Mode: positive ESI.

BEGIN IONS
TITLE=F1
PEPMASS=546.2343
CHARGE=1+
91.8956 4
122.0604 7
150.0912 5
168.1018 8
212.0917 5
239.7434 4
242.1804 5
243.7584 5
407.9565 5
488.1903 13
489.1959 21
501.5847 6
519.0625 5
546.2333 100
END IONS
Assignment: Unknown. RT 4.4 min.

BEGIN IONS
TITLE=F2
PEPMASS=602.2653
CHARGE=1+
70.9257 4
85.0289 40 C4H5O2+
97.0289 5 C5H5O2+
103.0391 41 C4H7O3+
127.0391 61 C6H7O3+
133.0690 4
145.0494 100 C6H9O4+
163.0599 91 C6H11O5+
271.0800 12
289.0915 20 C12H17O8+
307.1023 27 C12H19O9+
337.2279 5
337.2650 9
END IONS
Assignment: C24H44NO16+; most likely C24H40O16 as [M+NH4]+. No structure assigned. Confidence 0.98. RT 4.7 min.

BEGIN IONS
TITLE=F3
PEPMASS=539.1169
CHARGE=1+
82.8721 6
163.0391 8 C9H7O3+ caffeoyl acylium
185.0211 14 C9H6NaO3+
215.0525 12 C7H12NaO6+
337.2964 8
337.3314 8
337.3904 7
359.0725 12 C16H16NaO8+ (loss of C9H8O4)
371.9021 4
377.0834 100 C16H18NaO9+ (loss of C9H6O3)
521.1065 10 C25H22NaO11+ (loss of H2O)
539.1155 81 precursor
END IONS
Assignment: Neutral formula C25H24O12 ([M+Na]+); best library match Isochlorogenic acid A, SMILES O=C(C=Cc1ccc(O)c(O)c1)OC1CC(O)(C(=O)O)CC(OC(=O)C=Cc2ccc(O)c(O)c2)C1O. (Organic oxygen compounds > Organooxygen compounds). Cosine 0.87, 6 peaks. RT 4.9 min.

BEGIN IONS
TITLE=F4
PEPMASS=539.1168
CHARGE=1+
163.0386 10 C9H7O3+ caffeoyl acylium
179.0321 4 C7H8NaO4+
185.0202 13 C9H6NaO3+
197.0422 4 C7H10NaO5+
215.0518 10 C7H12NaO6+
331.0784 3 C15H16NaO7+
337.2584 2
337.2938 4
359.0750 10
377.0837 100 C16H18NaO9+ (loss of C9H6O3)
419.2146 2
521.1057 5 C25H22NaO11+ (loss of H2O)
539.1154 66 precursor
END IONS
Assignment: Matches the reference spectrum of Isochlorogenic acid A. Formula C25H24O12, ion [M+Na]+, structure O=C(C=Cc1ccc(O)c(O)c1)OC1CC(O)(C(=O)O)CC(OC(=O)C=Cc2ccc(O)c(O)c2)C1O. Belongs to Organic oxygen compounds / Organooxygen compounds. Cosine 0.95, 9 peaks. RT 4.8 min.

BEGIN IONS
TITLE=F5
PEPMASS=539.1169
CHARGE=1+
111.9150 4
118.8542 5
163.0388 10 C9H7O3+ caffeoyl acylium
185.0208 13 C9H6NaO3+
192.9559 4
203.0308 6 C9H8NaO4+
215.0535 15 C7H12NaO6+
337.2509 8
337.2870 5
359.0749 16
377.0833 100 C16H18NaO9+ (loss of C9H6O3)
391.8487 6
521.1082 8 C25H22NaO11+ (loss of H2O)
539.1167 92 precursor
END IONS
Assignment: Neutral formula C25H24O12 ([M+Na]+); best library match Isochlorogenic acid A, SMILES O=C(C=Cc1ccc(O)c(O)c1)OC1CC(O)(C(=O)O)CC(OC(=O)C=Cc2ccc(O)c(O)c2)C1O. Compound class: Organooxygen compounds. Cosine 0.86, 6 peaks. RT 4.9 min.

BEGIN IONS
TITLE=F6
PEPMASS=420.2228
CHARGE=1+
105.0703 8 C8H9+
119.0856 15 C9H11+
159.1167 100 C12H15+
177.1270 19 C12H17O+
195.1372 6 C12H19O2+
205.1219 53 C13H17O2+
209.1301 6
223.1332 18 C13H19O3+ (loss of C6H15NO6)
247.9229 5
376.7613 5
394.0742 5
END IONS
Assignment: C19H34NO9+; most likely C19H30O9 as [M+NH4]+. No structure assigned. Confidence 0.96. RT 4.1 min.

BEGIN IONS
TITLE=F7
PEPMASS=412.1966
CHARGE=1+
80.0789 1
122.0600 3 C7H8NO+
150.0910 6 C9H12NO+
168.1020 4 C9H14NO2+
196.0965 2 C10H14NO3+
303.7062 1
336.1433 2 C17H22NO6+ (loss of C3H8O2)
337.2701 2
337.3081 2
352.1778 1
371.1880 2
380.1701 23 C19H26NO7+ (loss of CH4O)
394.1851 11 C20H28NO7+ (loss of H2O)
412.1959 100 precursor
END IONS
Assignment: C20H30NO8+; most likely C20H29NO8 as [M+H]+. No structure assigned. Confidence 0.93. RT 4.0 min.

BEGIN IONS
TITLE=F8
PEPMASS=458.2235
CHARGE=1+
69.0341 12 C4H5O+
69.0705 35 C5H9+
85.0290 11 C4H5O2+
87.0445 24 C4H7O2+
87.0809 35 C5H11O+
97.0287 21 C5H5O2+
115.0391 65 C5H7O3+
119.1068 26 C6H15O2+
127.0391 3
133.0495 70 C5H9O4+
145.0494 4
147.1014 100 C7H15O3+
150.0761 4
241.0718 2
END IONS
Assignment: C18H36NO12+; most likely C18H32O12 as [M+NH4]+. No structure assigned. Class: Fatty Acyls. Confidence 0.99. RT 4.2 min.

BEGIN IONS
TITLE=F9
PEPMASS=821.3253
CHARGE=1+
163.8609 6
166.0864 12 C9H12NO2+
204.0652 30 C11H10NO3+
207.0522 6 C8H7N4O3+
285.1229 82 C16H17N2O3+
303.1333 100 C16H19N2O4+
337.2729 9
337.3080 11
357.1435 9 C19H21N2O5+
574.8224 8
END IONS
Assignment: C41H49N4O14+; most likely C41H48N4O14 as [M+H]+. No structure assigned. Class: Tetrapyrroles and derivatives. Confidence 0.95. RT 5.1 min.
Ranked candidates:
COC(=O)C1C(=O)c2c([nH]c(Cc3[nH]c(C=O)c(C)c3CCOC3OC(CO)C(O)C(O)C3O)c2C)C1c1[nH]c(C=C2NC(=O)C(C3CO3)=C2C)c(C)c1CCC(=O)O as [M+H]+ (in silico): 0.10
Ep-PxB-2, COC(=O)C1C(=O)c2c([nH]c(Cc3[nH]c(C=O)c(C)c3CCOC3OC(CO)C(O)C(O)C3O)c2C)C1c1[nH]c(C=C2NC(=O)C(C(O)CO)=C2C)c(C)c1CCC(=O)O as [M+H-H2O]+: 0.04
COC(=O)C1C(=O)c2c([nH]c(Cc3[nH]c(C=O)c(C)c3CCOC3OC(CO)C=C(O)C3O)c2C)C1c1[nH]c(C=C2NC(=O)C(C(O)CO)=C2C)c(C)c1CCC(=O)O as [M+H]+ (in silico): 0.03
other: 0.83

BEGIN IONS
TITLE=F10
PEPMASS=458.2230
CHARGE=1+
61.0806 5
64.0750 5
69.0339 11 C4H5O+
69.0704 33 C5H9+
85.0288 16 C4H5O2+
87.0443 30 C4H7O2+
87.0810 38 C5H11O+
97.0287 30 C5H5O2+
115.0390 71 C5H7O3+
119.1070 22 C6H15O2+
133.0493 65 C5H9O4+
147.1014 100 C7H15O3+
324.3242 6
END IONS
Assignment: C18H36NO12+; most likely C18H32O12 as [M+NH4]+. No structure assigned. Class: Fatty Acyls. Confidence 0.98. RT 4.3 min.

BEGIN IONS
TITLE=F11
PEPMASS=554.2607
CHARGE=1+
107.8543 3
151.0746 15 C9H11O2+
158.1069 4
165.0907 20 C10H13O2+
177.0906 39 C11H13O2+
189.0915 11 C12H13O2+
207.1011 7 C12H15O3+
221.1175 6
295.1296 4
299.1300 4
301.1432 41 C18H21O4+
315.1577 7
327.1587 31 C20H23O4+
337.2586 6
337.2959 6
344.9933 3
345.1692 100 C20H25O5+
357.1673 5
532.7219 4
554.2608 5 precursor
END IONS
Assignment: Level 3: C27H36O11 | [M+NH4]+ | COc1ccc(C2Oc3c(OC)cc(CCCO)cc3C2COC2OC(CO)C(O)C(O)C2O)cc1OC or isomer. Compound class: Phenylpropanoids and polyketides / 2-arylbenzofuran flavonoids. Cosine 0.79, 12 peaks. RT 5.1 min.

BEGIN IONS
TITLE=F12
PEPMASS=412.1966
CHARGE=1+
122.0598 2 C7H8NO+
129.0905 1
138.9858 1
150.0913 6 C9H12NO+
168.1019 4 C9H14NO2+
184.8886 1
196.0963 1 C10H14NO3+
203.8977 1
297.3720 1
336.1442 2 C17H22NO6+ (loss of C3H8O2)
337.2780 1
352.1759 2 C18H26NO6+ (loss of C2H4O2)
380.1698 20 C19H26NO7+ (loss of CH4O)
394.1860 10 C20H28NO7+ (loss of H2O)
412.1960 100 precursor
END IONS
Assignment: C20H30NO8+; most likely C20H29NO8 as [M+H]+. No structure assigned. Confidence 0.93. RT 4.0 min.

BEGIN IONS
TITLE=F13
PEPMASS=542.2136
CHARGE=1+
138.0908 18 C8H12NO+
157.8345 6
166.0859 100 C9H12NO2+
327.0970 19 C17H15N2O5+
337.2075 15
337.2444 14
339.0974 25 C18H15N2O5+
359.1234 30 C18H19N2O6+ (loss of C9H13NO3)
371.1239 23 C19H19N2O6+ (loss of C8H13NO3)
390.3651 7
427.3504 10
446.1698 11 C25H24N3O5+ (loss of C2H8O4)
464.1808 32 C25H26N3O6+ (loss of C2H6O3)
492.1760 41 C26H26N3O7+ (loss of CH6O2)
524.2003 9
END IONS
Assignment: C27H32N3O9+; most likely C27H31N3O9 as [M+H]+. No structure assigned. Confidence 0.94. RT 4.8 min.

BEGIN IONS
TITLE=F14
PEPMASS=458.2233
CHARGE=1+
57.0344 3
69.0341 14 C4H5O+
69.0705 40 C5H9+
85.0288 11 C4H5O2+
87.0445 30 C4H7O2+
87.0809 40 C5H11O+
97.0287 25 C5H5O2+
115.0391 73 C5H7O3+
119.1067 25 C6H15O2+
127.0395 3
133.0495 75 C5H9O4+
145.0494 8 C6H9O4+
147.1014 100 C7H15O3+
150.0757 5 C5H12NO4+
277.0925 2
END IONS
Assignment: C18H36NO12+; most likely C18H32O12 as [M+NH4]+. No structure assigned. Class: Fatty Acyls. Confidence 0.99. RT 4.2 min.

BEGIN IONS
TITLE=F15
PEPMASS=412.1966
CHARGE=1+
122.0604 3 C7H8NO+
145.0014 1
150.0910 5 C9H12NO+
168.1018 3 C9H14NO2+
172.9044 1
236.8166 1
336.1429 2 C17H22NO6+ (loss of C3H8O2)
352.1759 1 C18H26NO6+ (loss of C2H4O2)
358.9375 1
362.8442 1
366.1918 1
380.1696 18 C19H26NO7+ (loss of CH4O)
394.1852 11 C20H28NO7+ (loss of H2O)
412.1957 100 precursor
END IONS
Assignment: C20H30NO8+; most likely C20H29NO8 as [M+H]+. No structure assigned. Confidence 0.93. RT 4.0 min.

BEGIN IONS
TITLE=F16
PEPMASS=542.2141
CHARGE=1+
73.0933 8
110.0966 6 C7H12N+
138.0913 22 C8H12NO+
159.8321 6
166.0862 100 C9H12NO2+
280.1734 8
301.1152 8
327.0986 17 C17H15N2O5+
339.0970 18 C18H15N2O5+
359.1238 23 C18H19N2O6+ (loss of C9H13NO3)
371.1235 19 C19H19N2O6+ (loss of C8H13NO3)
446.1714 16 C25H24N3O5+ (loss of C2H8O4)
464.1812 30 C25H26N3O6+ (loss of C2H6O3)
474.1636 8
492.1763 60 C26H26N3O7+ (loss of CH6O2)
END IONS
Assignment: C27H32N3O9+; most likely C27H31N3O9 as [M+H]+. No structure assigned. Confidence 0.96. RT 4.7 min.

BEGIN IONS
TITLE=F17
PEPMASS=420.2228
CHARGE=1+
85.0289 5 C4H5O2+
105.0702 6 C8H9+
119.0856 12 C9H11+
159.1166 100 C12H15+
161.1322 4 C12H17+
177.1271 18 C12H17O+
195.1372 5 C12H19O2+
205.1221 44 C13H17O2+
223.1324 14 C13H19O3+ (loss of C6H15NO6)
241.1422 4
END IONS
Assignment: C19H34NO9+; most likely C19H30O9 as [M+NH4]+. No structure assigned. Confidence 0.98. RT 4.0 min.

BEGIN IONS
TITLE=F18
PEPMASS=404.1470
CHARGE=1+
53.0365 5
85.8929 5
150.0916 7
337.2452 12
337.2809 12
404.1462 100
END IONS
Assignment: Not annotated. RT 4.3 min.

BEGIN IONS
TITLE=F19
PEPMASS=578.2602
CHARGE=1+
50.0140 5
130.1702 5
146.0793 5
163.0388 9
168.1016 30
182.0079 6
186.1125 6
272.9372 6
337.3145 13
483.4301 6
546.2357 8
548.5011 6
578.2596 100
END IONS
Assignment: Unknown. RT 4.6 min.

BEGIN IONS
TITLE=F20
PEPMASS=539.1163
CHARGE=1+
77.9264 4
139.0298 5
163.0390 13 C9H7O3+
185.0216 8 C9H6NaO3+
197.0416 6 C7H10NaO5+
203.0307 6 C9H8NaO4+
215.0520 10 C7H12NaO6+
258.7961 5
337.3302 10
337.3664 6
359.0728 9 C16H16NaO8+ (loss of C9H8O4)
377.0838 100 C16H18NaO9+ (loss of C9H6O3)
539.1158 87 precursor
END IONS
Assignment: C25H24O12, [M+Na]+: Isochlorogenic acid A or an isomer (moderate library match). O=C(C=Cc1ccc(O)c(O)c1)OC1CC(O)(C(=O)O)CC(OC(=O)C=Cc2ccc(O)c(O)c2)C1O. (Organic oxygen compounds > Organooxygen compounds). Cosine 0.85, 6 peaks. RT 4.9 min.

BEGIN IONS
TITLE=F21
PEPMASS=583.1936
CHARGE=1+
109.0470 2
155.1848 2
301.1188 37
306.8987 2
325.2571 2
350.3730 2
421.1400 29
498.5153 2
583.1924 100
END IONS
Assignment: No confident match or formula. RT 4.2 min.

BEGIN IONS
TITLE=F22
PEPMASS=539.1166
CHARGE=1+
163.0386 9 C9H7O3+ caffeoyl acylium
179.0320 3 C7H8NaO4+
185.0205 12 C9H6NaO3+
197.0419 4 C7H10NaO5+
215.0526 9 C7H12NaO6+
359.0733 15 C16H16NaO8+ (loss of C9H8O4)
377.0836 100 C16H18NaO9+ (loss of C9H6O3)
521.1027 4
539.1151 72 precursor
END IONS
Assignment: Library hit: Isochlorogenic acid A; C25H24O12; [M+Na]+; O=C(C=Cc1ccc(O)c(O)c1)OC1CC(O)(C(=O)O)CC(OC(=O)C=Cc2ccc(O)c(O)c2)C1O. Class: Organooxygen compounds. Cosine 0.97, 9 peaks. RT 4.9 min.

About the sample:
Species: Senecio
MS platform: Orbitrap Fusion
Material: flower
Setting: botanical garden, adult live plants
Dataset: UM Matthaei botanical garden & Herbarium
